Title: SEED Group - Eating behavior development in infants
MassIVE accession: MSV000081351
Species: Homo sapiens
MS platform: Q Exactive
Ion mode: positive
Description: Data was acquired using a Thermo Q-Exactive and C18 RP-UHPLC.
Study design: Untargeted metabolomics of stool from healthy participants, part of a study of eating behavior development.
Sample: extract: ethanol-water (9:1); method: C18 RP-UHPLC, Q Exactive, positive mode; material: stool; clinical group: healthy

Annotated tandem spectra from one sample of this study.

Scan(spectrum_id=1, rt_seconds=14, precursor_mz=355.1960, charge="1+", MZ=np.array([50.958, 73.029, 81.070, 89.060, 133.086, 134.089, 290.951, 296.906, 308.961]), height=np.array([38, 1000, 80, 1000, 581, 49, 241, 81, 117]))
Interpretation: Likely formula C15H30O9 ([M+H]+, ion C15H31O9+). Estimated probability 0.96.
Chance of each structure for C15H30O9 [M+H]+: O=COCCOCCOCCOCCOCCOCCOCCO (in silico) (22%); something else (78%)
Assigned peaks: 73.029 C3H5O2+; 81.070 C6H9+; 89.060 C4H9O2+

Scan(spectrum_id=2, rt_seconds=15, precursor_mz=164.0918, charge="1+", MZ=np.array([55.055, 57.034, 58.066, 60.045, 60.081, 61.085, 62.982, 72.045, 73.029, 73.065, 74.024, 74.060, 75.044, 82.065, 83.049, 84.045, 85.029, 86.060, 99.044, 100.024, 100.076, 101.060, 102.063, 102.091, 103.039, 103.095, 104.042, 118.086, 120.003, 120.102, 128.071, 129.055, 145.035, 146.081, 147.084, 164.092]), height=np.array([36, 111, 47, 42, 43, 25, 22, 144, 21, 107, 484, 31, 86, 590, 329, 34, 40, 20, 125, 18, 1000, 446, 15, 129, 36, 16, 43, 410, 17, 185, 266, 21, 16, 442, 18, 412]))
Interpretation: Likely formula C6H13NO4 ([M+H]+, ion C6H14NO4+). Estimated probability 0.98.
Assigned peaks: 57.034 C3H5O+; 58.066 C3H8N+; 60.045 C2H6NO+; 60.081 C3H10N+; 72.045 C3H6NO+ (loss of C3H8O3); 73.065 C4H9O+ (loss of C2H5NO3); 74.024 C2H4NO2+ (loss of C4H10O2); 75.044 C3H7O2+ (loss of C3H7NO2); 82.065 C5H8N+ (loss of CH6O4); 83.049 C5H7O+ (loss of CH7NO3); 99.044 C5H7O2+ (loss of CH7NO2); 100.076 C5H10NO+ (loss of CH2O2 + H2O); 101.060 C5H9O2+ (loss of CH5NO2); 102.091 C5H12NO+ (loss of CH2O3); 118.086 C5H12NO2+ (loss of CH2O2); 120.102 C5H14NO2+ (loss of CO2); 128.071 C6H10NO2+ (loss of 2 H2O); 146.081 C6H12NO3+ (loss of H2O); 164.092 precursor

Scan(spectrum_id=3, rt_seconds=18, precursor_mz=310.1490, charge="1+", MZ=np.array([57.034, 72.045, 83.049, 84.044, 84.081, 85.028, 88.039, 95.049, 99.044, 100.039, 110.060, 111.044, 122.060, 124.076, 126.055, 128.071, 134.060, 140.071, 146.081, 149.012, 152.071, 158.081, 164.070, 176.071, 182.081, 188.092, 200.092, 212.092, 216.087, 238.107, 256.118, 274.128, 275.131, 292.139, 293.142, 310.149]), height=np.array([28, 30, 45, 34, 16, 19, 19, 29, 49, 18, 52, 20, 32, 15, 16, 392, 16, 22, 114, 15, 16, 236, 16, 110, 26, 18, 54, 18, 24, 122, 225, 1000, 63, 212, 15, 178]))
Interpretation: The ion is C12H24NO8+. Likely class: Organooxygen compounds. Estimated probability 0.93.
Assigned peaks: 83.049 C5H7O+; 99.044 C5H7O2+; 110.060 C6H8NO+; 128.071 C6H10NO2+; 146.081 C6H12NO3+; 158.081 C7H12NO3+; 176.071 C10H10NO2+; 200.092 C9H14NO4+; 238.107 C12H16NO4+ (loss of H8O4); 256.118 C12H18NO5+ (loss of 3 H2O); 274.128 C12H20NO6+ (loss of 2 H2O); 292.139 C12H22NO7+ (loss of H2O); 310.149 precursor

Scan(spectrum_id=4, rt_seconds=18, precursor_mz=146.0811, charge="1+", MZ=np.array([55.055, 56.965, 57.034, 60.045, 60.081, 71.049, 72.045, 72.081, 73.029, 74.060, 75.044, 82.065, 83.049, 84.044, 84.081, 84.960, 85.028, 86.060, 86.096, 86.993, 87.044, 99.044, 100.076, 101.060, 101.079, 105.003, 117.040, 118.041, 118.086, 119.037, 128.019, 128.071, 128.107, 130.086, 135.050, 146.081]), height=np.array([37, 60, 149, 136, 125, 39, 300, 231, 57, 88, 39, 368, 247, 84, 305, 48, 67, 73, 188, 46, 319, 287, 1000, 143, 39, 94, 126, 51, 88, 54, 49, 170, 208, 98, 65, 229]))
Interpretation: The ion is C6H12NO3+. Estimated probability 1.00.
Assigned peaks: 57.034 C3H5O+ (loss of C3H7NO2); 60.045 C2H6NO+ (loss of C4H6O2); 60.081 C3H10N+ (loss of C3H2O3); 72.045 C3H6NO+ (loss of C3H6O2); 72.081 C4H10N+ (loss of C2H2O3); 73.029 C3H5O2+ (loss of C3H7NO); 74.060 C3H8NO+ (loss of C3H4O2); 82.065 C5H8N+ (loss of CH2O2 + H2O); 83.049 C5H7O+ (loss of CH5NO2); 84.044 C4H6NO+ (loss of C2H6O2); 84.081 C5H10N+ (loss of CH2O3); 85.028 C4H5O2+ (loss of C2H7NO); 86.060 C4H8NO+ (loss of C2H4O2); 87.044 C4H7O2+ (loss of C2H5NO); 99.044 C5H7O2+ (loss of CH5NO); 100.076 C5H10NO+ (loss of CH2O2); 101.060 C5H9O2+ (loss of CH3NO); 118.086 C5H12NO2+ (loss of CO); 128.071 C6H10NO2+ (loss of H2O); 146.081 precursor

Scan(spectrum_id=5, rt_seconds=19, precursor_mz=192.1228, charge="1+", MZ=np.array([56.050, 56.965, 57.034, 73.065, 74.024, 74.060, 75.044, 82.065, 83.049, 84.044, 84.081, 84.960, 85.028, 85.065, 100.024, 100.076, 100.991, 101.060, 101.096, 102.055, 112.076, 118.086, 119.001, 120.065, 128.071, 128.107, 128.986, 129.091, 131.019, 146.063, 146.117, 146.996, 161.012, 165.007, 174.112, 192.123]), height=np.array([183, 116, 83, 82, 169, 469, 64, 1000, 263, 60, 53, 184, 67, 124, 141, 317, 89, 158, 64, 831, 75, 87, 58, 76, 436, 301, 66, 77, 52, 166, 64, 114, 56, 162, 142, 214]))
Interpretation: Likely formula C8H17NO4 ([M+H]+, ion C8H18NO4+). Likely class: Carboxylic acids and derivatives. Estimated probability 0.92.
Assigned peaks: 56.050 C3H6N+; 57.034 C3H5O+; 73.065 C4H9O+; 74.024 C2H4NO2+; 74.060 C3H8NO+; 75.044 C3H7O2+; 82.065 C5H8N+; 83.049 C5H7O+; 84.044 C4H6NO+; 84.081 C5H10N+; 85.028 C4H5O2+; 85.065 C5H9O+; 100.076 C5H10NO+ (loss of C3H8O3); 101.060 C5H9O2+ (loss of C3H9NO2); 101.096 C6H13O+ (loss of C2H5NO3); 102.055 C4H8NO2+ (loss of C4H10O2); 112.076 C6H10NO+ (loss of C2H8O3); 118.086 C5H12NO2+ (loss of C3H6O2); 120.065 C4H10NO3+ (loss of C4H8O); 128.071 C6H10NO2+ (loss of C2H8O2); 128.107 C7H14NO+ (loss of CH2O2 + H2O); 129.091 C7H13O2+ (loss of CH5NO2); 146.117 C7H16NO2+ (loss of CH2O2); 174.112 C8H16NO3+ (loss of H2O); 192.123 precursor

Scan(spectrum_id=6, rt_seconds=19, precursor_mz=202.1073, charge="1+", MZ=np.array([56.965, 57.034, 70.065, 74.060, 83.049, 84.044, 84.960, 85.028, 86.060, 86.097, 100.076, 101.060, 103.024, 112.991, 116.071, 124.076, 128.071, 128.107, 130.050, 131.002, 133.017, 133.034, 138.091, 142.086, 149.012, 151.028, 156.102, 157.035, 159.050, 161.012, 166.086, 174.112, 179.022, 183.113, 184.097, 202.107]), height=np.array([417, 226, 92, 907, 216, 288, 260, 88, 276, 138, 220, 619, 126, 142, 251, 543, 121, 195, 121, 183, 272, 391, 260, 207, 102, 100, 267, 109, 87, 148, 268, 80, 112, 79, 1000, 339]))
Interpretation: The ion is C9H16NO4+. Estimated probability 0.99.
Assigned peaks: 57.034 C3H5O+; 70.065 C4H8N+; 74.060 C3H8NO+; 83.049 C5H7O+; 84.044 C4H6NO+; 85.028 C4H5O2+; 86.060 C4H8NO+; 86.097 C5H12N+; 100.076 C5H10NO+; 101.060 C5H9O2+; 116.071 C5H10NO2+ (loss of C4H6O2); 124.076 C7H10NO+ (loss of C2H6O3); 128.071 C6H10NO2+ (loss of C3H6O2); 128.107 C7H14NO+ (loss of C2H2O3); 130.050 C5H8NO3+ (loss of C4H8O); 138.091 C8H12NO+ (loss of CH2O2 + H2O); 142.086 C7H12NO2+ (loss of C2H4O2); 156.102 C8H14NO2+ (loss of CH2O2); 166.086 C9H12NO2+ (loss of 2 H2O); 174.112 C8H16NO3+ (loss of CO); 184.097 C9H14NO3+ (loss of H2O); 202.107 precursor

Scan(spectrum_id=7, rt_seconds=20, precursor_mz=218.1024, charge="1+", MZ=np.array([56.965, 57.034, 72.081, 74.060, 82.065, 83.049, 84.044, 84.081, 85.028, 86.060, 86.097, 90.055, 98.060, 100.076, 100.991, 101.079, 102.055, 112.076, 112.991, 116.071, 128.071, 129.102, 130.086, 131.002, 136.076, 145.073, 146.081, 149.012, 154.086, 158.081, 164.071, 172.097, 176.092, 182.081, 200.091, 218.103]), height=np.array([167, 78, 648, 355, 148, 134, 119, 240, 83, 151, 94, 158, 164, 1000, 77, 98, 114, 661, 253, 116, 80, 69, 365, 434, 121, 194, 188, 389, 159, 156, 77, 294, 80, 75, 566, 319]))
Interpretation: Likely formula C9H15NO5 ([M+H]+, ion C9H16NO5+). Estimated probability 0.93.
Assigned peaks: 57.034 C3H5O+; 72.081 C4H10N+; 74.060 C3H8NO+; 82.065 C5H8N+; 83.049 C5H7O+; 84.044 C4H6NO+; 84.081 C5H10N+; 85.028 C4H5O2+; 86.060 C4H8NO+; 86.097 C5H12N+; 90.055 C3H8NO2+; 98.060 C5H8NO+; 100.076 C5H10NO+; 102.055 C4H8NO2+; 112.076 C6H10NO+; 116.071 C5H10NO2+; 128.071 C6H10NO2+ (loss of C3H6O3); 130.086 C6H12NO2+ (loss of C3H4O3); 136.076 C8H10NO+ (loss of CH6O4); 146.081 C6H12NO3+ (loss of C3H4O2); 154.086 C8H12NO2+ (loss of CH2O2 + H2O); 158.081 C7H12NO3+ (loss of C2H4O2); 164.071 C9H10NO2+ (loss of 3 H2O); 172.097 C8H14NO3+ (loss of CH2O2); 176.092 C7H14NO4+ (loss of C2H2O); 182.081 C9H12NO3+ (loss of 2 H2O); 200.091 C9H14NO4+ (loss of H2O); 218.103 precursor

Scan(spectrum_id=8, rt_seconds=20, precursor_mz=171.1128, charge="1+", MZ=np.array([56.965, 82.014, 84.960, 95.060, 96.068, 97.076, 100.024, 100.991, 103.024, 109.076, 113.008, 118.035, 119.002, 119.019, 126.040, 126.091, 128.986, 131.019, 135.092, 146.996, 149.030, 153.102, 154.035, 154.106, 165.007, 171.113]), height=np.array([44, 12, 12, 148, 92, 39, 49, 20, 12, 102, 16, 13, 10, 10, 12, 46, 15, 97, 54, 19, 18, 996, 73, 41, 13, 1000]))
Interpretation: Likely formula C8H14N2O2 ([M+H]+, ion C8H15N2O2+). Estimated probability 0.93.
Chance of each structure for C8H14N2O2 [M+H]+: CC(O)C(O)Cc1cncn1C (in silico) (6%); 1-(1-methylimidazol-2-yl)butane-2,3-diol, CC(O)C(O)Cc1nccn1C (5%); something else (89%)
Assigned peaks: 95.060 C5H7N2+ (loss of C3H8O2); 109.076 C6H9N2+ (loss of C2H6O2); 126.091 C7H12NO+ (loss of CH3NO); 135.092 C8H11N2+ (loss of 2 H2O); 153.102 C8H13N2O+ (loss of H2O); 171.113 precursor

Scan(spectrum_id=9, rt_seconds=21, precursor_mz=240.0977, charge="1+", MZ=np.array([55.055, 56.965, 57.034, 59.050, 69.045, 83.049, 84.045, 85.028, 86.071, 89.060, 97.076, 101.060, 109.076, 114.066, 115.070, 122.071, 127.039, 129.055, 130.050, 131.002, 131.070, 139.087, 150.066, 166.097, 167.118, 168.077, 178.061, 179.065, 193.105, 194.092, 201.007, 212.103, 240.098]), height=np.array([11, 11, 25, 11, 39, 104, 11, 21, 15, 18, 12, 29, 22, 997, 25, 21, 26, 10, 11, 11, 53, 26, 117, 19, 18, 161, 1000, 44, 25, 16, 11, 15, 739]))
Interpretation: Ion formula probably C10H14N3O4+. Estimated probability 0.67.
Assigned peaks: 83.049 C5H7O+; 114.066 C4H8N3O+; 131.070 C6H11O3+; 150.066 C7H8N3O+ (loss of C3H6O3); 168.077 C7H10N3O2+ (loss of C3H4O2); 178.061 C8H8N3O2+ (loss of C2H6O2); 240.098 precursor

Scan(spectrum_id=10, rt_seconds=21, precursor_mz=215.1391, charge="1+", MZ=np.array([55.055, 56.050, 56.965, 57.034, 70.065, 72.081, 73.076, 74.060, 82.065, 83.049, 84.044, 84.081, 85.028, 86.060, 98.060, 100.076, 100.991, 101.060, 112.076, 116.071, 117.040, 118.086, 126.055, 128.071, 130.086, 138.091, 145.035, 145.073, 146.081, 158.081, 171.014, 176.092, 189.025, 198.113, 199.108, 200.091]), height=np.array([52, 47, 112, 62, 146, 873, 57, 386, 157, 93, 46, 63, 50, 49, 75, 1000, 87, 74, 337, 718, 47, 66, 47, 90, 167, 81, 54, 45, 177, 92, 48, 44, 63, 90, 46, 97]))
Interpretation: Likely formula C10H18N2O3 ([M+H]+, ion C10H19N2O3+). Estimated probability 0.95.
Assigned peaks: 55.055 C4H7+; 56.050 C3H6N+; 57.034 C3H5O+; 70.065 C4H8N+; 72.081 C4H10N+; 73.076 C3H9N2+; 74.060 C3H8NO+; 82.065 C5H8N+; 83.049 C5H7O+; 84.044 C4H6NO+; 84.081 C5H10N+; 85.028 C4H5O2+; 86.060 C4H8NO+; 98.060 C5H8NO+; 100.076 C5H10NO+; 101.060 C5H9O2+; 112.076 C6H10NO+; 116.071 C5H10NO2+ (loss of C5H9NO); 118.086 C5H12NO2+ (loss of C5H7NO); 126.055 C6H8NO2+ (loss of C4H11NO); 128.071 C6H10NO2+ (loss of C4H9NO); 130.086 C6H12NO2+ (loss of C4H7NO); 138.091 C8H12NO+ (loss of C2H7NO2); 146.081 C6H12NO3+ (loss of C4H7N); 158.081 C7H12NO3+ (loss of C3H7N); 198.113 C10H16NO3+ (loss of NH3); 199.108 C9H15N2O3+ (loss of CH4)

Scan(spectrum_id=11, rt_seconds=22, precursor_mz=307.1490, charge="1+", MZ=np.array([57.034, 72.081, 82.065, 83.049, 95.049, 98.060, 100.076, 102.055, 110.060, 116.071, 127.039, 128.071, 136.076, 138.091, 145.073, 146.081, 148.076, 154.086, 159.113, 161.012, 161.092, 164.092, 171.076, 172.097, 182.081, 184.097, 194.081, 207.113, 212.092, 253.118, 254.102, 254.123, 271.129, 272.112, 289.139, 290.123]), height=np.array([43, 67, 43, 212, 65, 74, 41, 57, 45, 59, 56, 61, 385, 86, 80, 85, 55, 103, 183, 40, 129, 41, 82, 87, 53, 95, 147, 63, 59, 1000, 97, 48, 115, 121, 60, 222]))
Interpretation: Likely formula C12H22N2O7 ([M+H]+, ion C12H23N2O7+). Estimated probability 0.91.
Assigned peaks: 57.034 C3H5O+; 72.081 C4H10N+; 82.065 C5H8N+; 83.049 C5H7O+; 95.049 C6H7O+; 98.060 C5H8NO+; 100.076 C5H10NO+; 102.055 C4H8NO2+; 110.060 C6H8NO+; 116.071 C5H10NO2+; 127.039 C6H7O3+; 128.071 C6H10NO2+; 136.076 C8H10NO+; 138.091 C8H12NO+; 146.081 C6H12NO3+; 148.076 C9H10NO+; 154.086 C8H12NO2+; 159.113 C7H15N2O2+; 161.092 C6H13N2O3+; 164.092 C6H14NO4+; 171.076 C7H11N2O3+; 172.097 C8H14NO3+; 182.081 C9H12NO3+; 184.097 C9H14NO3+; 194.081 C10H12NO3+; 207.113 C11H15N2O2+; 212.092 C10H14NO4+ (loss of C2H9NO3); 253.118 C12H17N2O4+ (loss of 3 H2O); 254.102 C12H16NO5+ (loss of 2 H2O + NH3); 271.129 C12H19N2O5+ (loss of 2 H2O); 272.112 C12H18NO6+ (loss of H2O + NH3); 289.139 C12H21N2O6+ (loss of H2O); 290.123 C12H20NO7+ (loss of NH3)

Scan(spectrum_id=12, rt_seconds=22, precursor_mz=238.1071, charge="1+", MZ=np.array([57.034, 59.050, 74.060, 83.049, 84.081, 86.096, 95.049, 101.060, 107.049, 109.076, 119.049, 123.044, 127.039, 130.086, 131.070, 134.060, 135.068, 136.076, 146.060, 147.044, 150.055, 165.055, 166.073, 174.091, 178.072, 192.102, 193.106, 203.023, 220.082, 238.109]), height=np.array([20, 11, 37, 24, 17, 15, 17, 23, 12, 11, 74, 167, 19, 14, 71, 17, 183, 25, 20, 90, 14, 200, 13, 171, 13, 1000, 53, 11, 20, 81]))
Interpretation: The ion is C12H16NO4+. Likely class: Carboxylic acids and derivatives. Estimated probability 1.00.
Assigned peaks: 119.049 C8H7O+; 123.044 C7H7O2+; 131.070 C6H11O3+; 135.068 C8H9NO+•; 147.044 C9H7O2+ (loss of C3H9NO2); 165.055 C9H9O3+ (loss of C3H7NO); 174.091 C11H12NO+ (loss of CH2O2 + H2O); 192.102 C11H14NO2+ (loss of CH2O2); 238.109 precursor

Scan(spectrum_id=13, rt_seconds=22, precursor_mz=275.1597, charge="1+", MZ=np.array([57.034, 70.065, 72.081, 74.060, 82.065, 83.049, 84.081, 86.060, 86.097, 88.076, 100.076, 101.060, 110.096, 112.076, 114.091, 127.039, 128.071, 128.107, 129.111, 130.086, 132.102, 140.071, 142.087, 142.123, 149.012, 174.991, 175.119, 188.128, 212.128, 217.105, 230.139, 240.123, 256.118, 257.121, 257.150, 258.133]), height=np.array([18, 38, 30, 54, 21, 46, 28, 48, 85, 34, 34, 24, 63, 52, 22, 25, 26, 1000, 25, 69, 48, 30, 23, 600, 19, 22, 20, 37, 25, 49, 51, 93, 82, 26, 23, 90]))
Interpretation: Likely formula C12H22N2O5 ([M+H]+, ion C12H23N2O5+). Estimated probability 0.82.
Assigned peaks: 74.060 C3H8NO+; 83.049 C5H7O+; 86.060 C4H8NO+; 86.097 C5H12N+; 110.096 C7H12N+; 112.076 C6H10NO+; 128.107 C7H14NO+; 130.086 C6H12NO2+; 132.102 C6H14NO2+; 142.123 C8H16NO+; 230.139 C11H20NO4+ (loss of CH3NO); 240.123 C12H18NO4+ (loss of H2O + NH3); 258.133 C12H20NO5+ (loss of NH3)

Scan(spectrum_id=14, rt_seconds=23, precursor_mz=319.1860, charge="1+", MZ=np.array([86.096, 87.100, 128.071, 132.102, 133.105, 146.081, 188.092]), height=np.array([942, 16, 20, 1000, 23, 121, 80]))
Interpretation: Likely formula C14H26N2O6 ([M+H]+, ion C14H27N2O6+). Estimated probability 0.99.
Assigned peaks: 86.096 C5H12N+; 132.102 C6H14NO2+; 146.081 C6H12NO3+; 188.092 C8H14NO4+

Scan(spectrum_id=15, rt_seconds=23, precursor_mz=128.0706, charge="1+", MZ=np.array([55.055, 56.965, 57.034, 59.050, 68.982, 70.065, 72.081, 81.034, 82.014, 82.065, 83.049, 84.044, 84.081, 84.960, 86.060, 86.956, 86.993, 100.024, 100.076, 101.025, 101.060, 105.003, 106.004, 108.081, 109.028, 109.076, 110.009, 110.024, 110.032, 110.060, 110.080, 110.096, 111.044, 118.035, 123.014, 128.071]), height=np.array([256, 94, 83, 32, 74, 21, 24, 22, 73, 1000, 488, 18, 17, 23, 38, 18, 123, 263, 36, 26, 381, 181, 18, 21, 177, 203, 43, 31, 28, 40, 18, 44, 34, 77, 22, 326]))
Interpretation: The ion is C6H10NO2+. May be an in-source fragment. Estimated probability 0.96.
Assigned peaks: 55.055 C4H7+ (loss of C2H3NO2); 57.034 C3H5O+ (loss of C3H5NO); 82.065 C5H8N+ (loss of CH2O2); 83.049 C5H7O+ (loss of CH3NO); 101.060 C5H9O2+ (loss of HCN); 110.060 C6H8NO+ (loss of H2O); 128.071 precursor

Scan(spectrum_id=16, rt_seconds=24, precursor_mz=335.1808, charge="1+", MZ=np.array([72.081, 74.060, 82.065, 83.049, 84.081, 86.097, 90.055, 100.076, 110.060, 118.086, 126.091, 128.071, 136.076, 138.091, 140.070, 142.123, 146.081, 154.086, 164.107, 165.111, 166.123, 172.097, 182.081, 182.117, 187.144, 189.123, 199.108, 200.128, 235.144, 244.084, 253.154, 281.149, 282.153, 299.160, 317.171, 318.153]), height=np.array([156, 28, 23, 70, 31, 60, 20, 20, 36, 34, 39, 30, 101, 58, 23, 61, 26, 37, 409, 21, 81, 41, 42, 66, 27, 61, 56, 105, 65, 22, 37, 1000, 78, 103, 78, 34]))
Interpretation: Likely formula C14H26N2O7 ([M+H]+, ion C14H27N2O7+). Estimated probability 0.77.
Chance of each structure for C14H26N2O7 [M+H]+: Dihydrospectinomycin, CNC1C(O)C(NC)C2OC3(O)C(O)CC(C)OC3OC2C1O (21%); COC(=O)CCCCCCC(=O)NN=CC(O)C(O)C(O)CO (4%); COC(=O)CCCCNC(=O)C(O)C(C1CN1)C(O)C(O)CO (3%); something else (72%)
Assigned peaks: 72.081 C4H10N+; 83.049 C5H7O+; 86.097 C5H12N+; 136.076 C8H10NO+; 138.091 C8H12NO+; 142.123 C8H16NO+; 164.107 C10H14NO+; 166.123 C10H16NO+; 172.097 C8H14NO3+; 182.081 C9H12NO3+; 182.117 C10H16NO2+; 189.123 C8H17N2O3+; 199.108 C9H15N2O3+; 200.128 C10H18NO3+; 235.144 C13H19N2O2+; 281.149 C14H21N2O4+ (loss of 3 H2O); 299.160 C14H23N2O5+ (loss of 2 H2O); 317.171 C14H25N2O6+ (loss of H2O)

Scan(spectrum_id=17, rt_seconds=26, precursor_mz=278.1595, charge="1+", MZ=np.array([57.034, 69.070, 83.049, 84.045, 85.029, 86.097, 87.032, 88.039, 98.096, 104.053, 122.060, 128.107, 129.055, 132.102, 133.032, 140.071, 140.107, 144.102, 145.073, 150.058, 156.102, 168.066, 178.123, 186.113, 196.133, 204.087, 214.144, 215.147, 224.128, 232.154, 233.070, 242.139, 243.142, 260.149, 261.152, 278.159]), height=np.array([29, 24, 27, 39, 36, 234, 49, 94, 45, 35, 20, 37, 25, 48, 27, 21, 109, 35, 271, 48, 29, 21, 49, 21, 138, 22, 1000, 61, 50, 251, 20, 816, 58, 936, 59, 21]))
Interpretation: Level 3: related to the [M+H]+ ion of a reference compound, CC(C)CC(NC(C=O)C(O)C(O)C(O)CO)C(=O)O, with -O (-15.9949 Da). Ion C12H24NO6+, neutral C12H23NO6. The scaffold is a hypothesis.
Assigned peaks: 83.049 C5H7O+; 84.045 C4H6NO+; 85.029 C4H5O2+; 86.097 C5H12N+; 128.107 C7H14NO+; 132.102 C6H14NO2+; 140.071 C7H10NO2+; 140.107 C8H14NO+; 178.123 C11H16NO+; 186.113 C9H16NO3+ (loss of C3H8O3); 196.133 C11H18NO2+ (loss of CH6O4); 204.087 C8H14NO5+ (loss of C4H10O); 214.144 C11H20NO3+ (loss of CH2O2 + H2O); 224.128 C12H18NO3+ (loss of 3 H2O); 232.154 C11H22NO4+ (loss of CH2O2); 242.139 C12H20NO4+ (loss of 2 H2O); 260.149 C12H22NO5+ (loss of H2O); 278.159 precursor

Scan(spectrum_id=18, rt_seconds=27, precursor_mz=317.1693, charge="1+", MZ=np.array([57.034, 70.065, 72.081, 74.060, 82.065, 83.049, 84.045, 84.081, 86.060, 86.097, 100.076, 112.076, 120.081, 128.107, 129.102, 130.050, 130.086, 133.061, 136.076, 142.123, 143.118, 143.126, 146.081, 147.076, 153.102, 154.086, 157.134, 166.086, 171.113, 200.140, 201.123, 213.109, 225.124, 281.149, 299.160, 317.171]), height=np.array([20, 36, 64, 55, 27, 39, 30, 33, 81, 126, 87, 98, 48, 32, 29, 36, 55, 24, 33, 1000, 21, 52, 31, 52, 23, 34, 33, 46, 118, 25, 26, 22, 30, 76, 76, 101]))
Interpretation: Likely formula C14H24N2O6 ([M+H]+, ion C14H25N2O6+). Estimated probability 0.97.
Chance of each structure for C14H24N2O6 [M+H]+: CCCC(=O)NC(C(=O)NC(CCC(=O)O)C(=O)O)C(C)C (6%); CCC(=O)NC(C(=O)NC(CCC(=O)O)C(=O)O)C(C)CC (in silico) (5%); CCC(=O)NC(CC(C)C)C(=O)NC(CCC(=O)O)C(=O)O (in silico) (3%); something else (86%)
Assigned peaks: 72.081 C4H10N+; 74.060 C3H8NO+; 86.060 C4H8NO+; 86.097 C5H12N+; 100.076 C5H10NO+; 112.076 C6H10NO+; 120.081 C8H10N+; 130.086 C6H12NO2+; 142.123 C8H16NO+; 147.076 C5H11N2O3+; 166.086 C9H12NO2+; 171.113 C8H15N2O2+; 281.149 C14H21N2O4+ (loss of 2 H2O); 299.160 C14H23N2O5+ (loss of H2O); 317.171 precursor
